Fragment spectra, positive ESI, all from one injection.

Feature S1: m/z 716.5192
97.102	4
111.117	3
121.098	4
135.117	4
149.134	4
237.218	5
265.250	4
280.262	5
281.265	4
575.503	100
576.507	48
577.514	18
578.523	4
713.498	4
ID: Fragments are those of a phosphatidylethanolamine. Mass fits PE 34:2, C39H74NO8P, as [M+H]+. Eluted at 11.3 min.
Annotated peaks: 97.102 C7H13+; 265.250 C18H33O+; 280.262 C18H34NO+; 575.503 C37H67O4+

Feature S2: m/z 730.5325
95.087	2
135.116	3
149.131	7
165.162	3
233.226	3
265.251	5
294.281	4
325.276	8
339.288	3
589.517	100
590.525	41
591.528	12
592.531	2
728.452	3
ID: Likely formula C40H76NO8P ([M+H]+, ion C40H77NO8P+). Eluted at 11.7 min.
Annotated peaks: 149.131 C11H17+; 265.251 C18H33O+; 294.281 C19H36NO+; 589.517 C38H69O4+; 590.525 C34H73NO4P+

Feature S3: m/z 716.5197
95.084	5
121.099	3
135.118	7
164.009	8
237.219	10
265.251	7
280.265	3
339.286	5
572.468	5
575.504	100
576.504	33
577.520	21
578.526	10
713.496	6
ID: Fragments are those of a phosphatidylethanolamine. Mass fits PE 34:2, C39H74NO8P, as [M+H]+. Eluted at 11.8 min.
Annotated peaks: 95.084 C7H11+; 135.118 C10H15+; 164.009 C4H7NO4P+; 237.219 C16H29O+; 265.251 C18H33O+; 339.286 C21H39O3+; 572.468 C36H62NO4+; 575.504 C37H67O4+; 577.520 C37H69O4+

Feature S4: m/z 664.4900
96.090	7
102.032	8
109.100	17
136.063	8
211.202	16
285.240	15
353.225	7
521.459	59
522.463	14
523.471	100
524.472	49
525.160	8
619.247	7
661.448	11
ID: Lipid: PE 30:0 (C35H70NO8P, [M+H]+). Eluted at 12.3 min.
Annotated peaks: 102.032 C7H4N+; 109.100 C8H13+; 285.240 C17H33O3+; 521.459 C33H61O4+; 523.471 C33H63O4+

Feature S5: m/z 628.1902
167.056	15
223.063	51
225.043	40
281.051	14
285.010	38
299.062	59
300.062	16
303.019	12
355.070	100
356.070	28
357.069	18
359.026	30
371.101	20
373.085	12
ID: The ion is best explained as C27H34NO16+. Eluted at 12.4 min.
Annotated peaks: 167.056 C5H11O6+; 281.051 C9H13O10+; 285.010 C7H9O12+; 299.062 C9H15O11+; 303.019 C7H11O13+; 356.070 C7H18NO15+; 357.069 C11H17O13+; 359.026 C13H11O12+

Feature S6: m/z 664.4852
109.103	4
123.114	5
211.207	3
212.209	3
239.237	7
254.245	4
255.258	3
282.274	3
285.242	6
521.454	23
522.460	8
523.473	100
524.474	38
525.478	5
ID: The ion is C35H71NO8P+. Eluted at 14.3 min.
Annotated peaks: 239.237 C16H31O+; 285.242 C17H33O3+; 523.473 C33H63O4+

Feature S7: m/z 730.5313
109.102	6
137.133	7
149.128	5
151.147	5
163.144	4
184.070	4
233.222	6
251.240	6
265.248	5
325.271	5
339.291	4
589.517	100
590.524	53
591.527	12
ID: Likely formula C40H76NO8P ([M+H]+, ion C40H77NO8P+). Eluted at 14.4 min.
Annotated peaks: 109.102 C8H13+; 137.133 C10H17+; 151.147 C11H19+; 251.240 C17H31O+; 325.271 C20H37O3+; 589.517 C38H69O4+; 590.524 C34H73NO4P+

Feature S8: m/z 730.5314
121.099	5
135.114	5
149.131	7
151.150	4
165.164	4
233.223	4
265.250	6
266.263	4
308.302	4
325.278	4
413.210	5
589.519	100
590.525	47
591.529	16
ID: Likely formula C40H76NO8P ([M+H]+, ion C40H77NO8P+). Eluted at 19.0 min.
Annotated peaks: 149.131 C11H17+; 151.150 C11H19+; 165.164 C12H21+; 265.250 C18H33O+; 589.519 C38H69O4+

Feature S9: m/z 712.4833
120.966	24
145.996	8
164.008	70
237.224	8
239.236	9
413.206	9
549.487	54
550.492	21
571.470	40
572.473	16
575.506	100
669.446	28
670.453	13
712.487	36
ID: Likely formula C37H72NO8P ([M+Na]+, ion C37H72NNaO8P+). Eluted at 19.5 min.
Annotated peaks: 164.008 C2H8NNaO4P+; 239.236 C16H31O+; 413.206 C19H35NaO6P+; 571.470 C35H64NaO4+; 575.506 C35H68NaO4+; 669.446 C35H67NaO8P+; 712.487 C37H72NNaO8P+ (precursor)

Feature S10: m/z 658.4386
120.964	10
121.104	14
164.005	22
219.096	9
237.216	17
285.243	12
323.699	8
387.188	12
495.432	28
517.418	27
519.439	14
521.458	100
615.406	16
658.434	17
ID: Likely formula C33H66NO8P ([M+Na]+, ion C33H66NNaO8P+). Likely class: Glycerophospholipids. This ion alone may not settle the call. Eluted at 19.6 min.
Annotated peaks: 237.216 C14H30NaO+; 285.243 C17H33O3+; 387.188 C17H33NaO6P+; 519.439 C31H60NaO4+; 521.458 C31H62NaO4+; 615.406 C31H61NaO8P+

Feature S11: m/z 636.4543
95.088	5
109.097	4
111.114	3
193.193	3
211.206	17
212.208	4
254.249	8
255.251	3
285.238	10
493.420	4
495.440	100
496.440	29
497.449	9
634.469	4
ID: The ion is C33H67NO8P+. Eluted at 19.6 min.
Annotated peaks: 211.206 C14H27O+; 254.249 C16H32NO+; 495.440 C31H59O4+

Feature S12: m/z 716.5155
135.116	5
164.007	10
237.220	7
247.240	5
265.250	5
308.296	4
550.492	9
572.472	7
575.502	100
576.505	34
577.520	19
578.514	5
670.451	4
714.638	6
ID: The ion is C39H75NO8P+. Eluted at 19.7 min.
Annotated peaks: 135.116 C10H15+; 237.220 C16H29O+; 247.240 C18H31+; 265.250 C18H33O+; 575.502 C37H67O4+; 577.520 C37H69O4+; 578.514 C36H68NO4+

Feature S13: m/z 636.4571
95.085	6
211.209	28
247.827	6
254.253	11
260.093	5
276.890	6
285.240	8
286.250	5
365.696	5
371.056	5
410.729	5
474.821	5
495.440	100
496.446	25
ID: PE 28:0, C33H66NO8P, [M+H]+; phosphatidylethanolamine by its class-specific fragments. Eluted at 20.6 min.
Annotated peaks: 95.085 C7H11+; 285.240 C17H33O3+; 495.440 C31H59O4+

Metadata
Study organism: Colostethus panamansis
MS platform: maXis
Sample: medium: R2A broth; setting: ventral skin; extract: ethyl acetate
Title: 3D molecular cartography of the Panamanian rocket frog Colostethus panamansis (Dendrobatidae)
